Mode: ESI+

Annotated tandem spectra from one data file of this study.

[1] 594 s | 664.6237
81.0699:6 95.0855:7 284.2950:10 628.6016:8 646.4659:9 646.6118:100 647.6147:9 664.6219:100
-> Peaks explained: 646.6118 C42H80NO3+, 628.6016 C42H78NO2+, 284.2950 C18H38NO+. Ion C42H82NO4+, likely [M+H]+ of C42H81NO4; structure open. Class: Sphingolipids. (p = 0.92)

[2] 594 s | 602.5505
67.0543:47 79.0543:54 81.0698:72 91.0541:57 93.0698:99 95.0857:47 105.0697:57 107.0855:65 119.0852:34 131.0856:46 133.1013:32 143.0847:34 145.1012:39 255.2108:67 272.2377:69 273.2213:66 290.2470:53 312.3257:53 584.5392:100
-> Main product ions: 584.5392 C39H70NO2+, 272.2377 C19H30N+, 93.0698 C7H9+, 81.0698 C6H9+. Tentative composition C39H72NO3+. (p = 0.76)

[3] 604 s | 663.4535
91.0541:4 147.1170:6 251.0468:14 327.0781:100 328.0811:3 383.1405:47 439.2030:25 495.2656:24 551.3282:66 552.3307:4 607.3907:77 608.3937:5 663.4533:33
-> Main product ions: 607.3907 C38H56O4P+, 551.3282 C34H48O4P+, 383.1405 C22H24O4P+, 327.0781 C18H16O4P+. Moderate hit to Tris(2,4-di-tert-butylphenyl)phosphate, CC(C)(C)c1ccc(OP(=O)(Oc2ccc(C(C)(C)C)cc2C(C)(C)C)Oc2ccc(C(C)(C)C)cc2C(C)(C)C)c(C(C)(C)C)c1; C42H63O4P as [M+H]+. The formula is firmer than the structure. Belongs to Organic acids and derivatives / Organic phosphoric acids and derivatives.

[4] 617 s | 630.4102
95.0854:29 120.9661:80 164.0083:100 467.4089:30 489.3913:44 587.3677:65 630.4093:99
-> Fragments: 587.3677 C29H57NaO8P+, 164.0083 C2H8NNaO4P+. Ion C31H62NNaO8P+, likely [M+Na]+ of C31H62NO8P; structure open. (p = 0.98)

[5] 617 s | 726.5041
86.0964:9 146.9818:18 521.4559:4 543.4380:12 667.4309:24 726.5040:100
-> Fragment formulas: 667.4309 C35H65NaO8P+, 543.4380 C33H60NaO4+, 521.4559 C33H61O4+, 146.9818 C2H5NaO4P+, 86.0964 C5H12N+. Lipid PC 30:1 (C38H74NO8P, [M+Na]+); chains and positions are not fixed. (p = 0.97)

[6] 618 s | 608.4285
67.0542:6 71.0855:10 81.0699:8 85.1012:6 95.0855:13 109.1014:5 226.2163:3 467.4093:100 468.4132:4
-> Fragments: 467.4093 C29H55O4+, 95.0855 C7H11+, 81.0699 C6H9+, 71.0855 C5H11+. PE 26:0, C31H62NO8P, [M+H]+; phosphatidylethanolamine by its class-specific fragments.

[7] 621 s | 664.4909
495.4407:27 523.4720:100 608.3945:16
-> Fragments: 523.4720 C33H63O4+, 495.4407 C31H59O4+. Composition C35H71NO8P+; not identified further. Class: Glycerophospholipids. (p = 0.99)

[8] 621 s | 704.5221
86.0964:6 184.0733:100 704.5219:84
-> Fragments: 184.0733 C5H15NO4P+, 86.0964 C5H12N+. Ion C38H75NO8P+, likely [M+H]+ of C38H74NO8P; structure open. (p = 0.97)

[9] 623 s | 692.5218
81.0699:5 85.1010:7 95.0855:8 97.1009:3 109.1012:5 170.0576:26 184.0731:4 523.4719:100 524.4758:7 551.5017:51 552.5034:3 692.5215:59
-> Fragments: 523.4719 C33H63O4+, 170.0576 C4H13NO4P+. Level 3: PE 32:0 | C37H74NO8P | [M+H]+. Sum composition; the individual chains are not resolved.
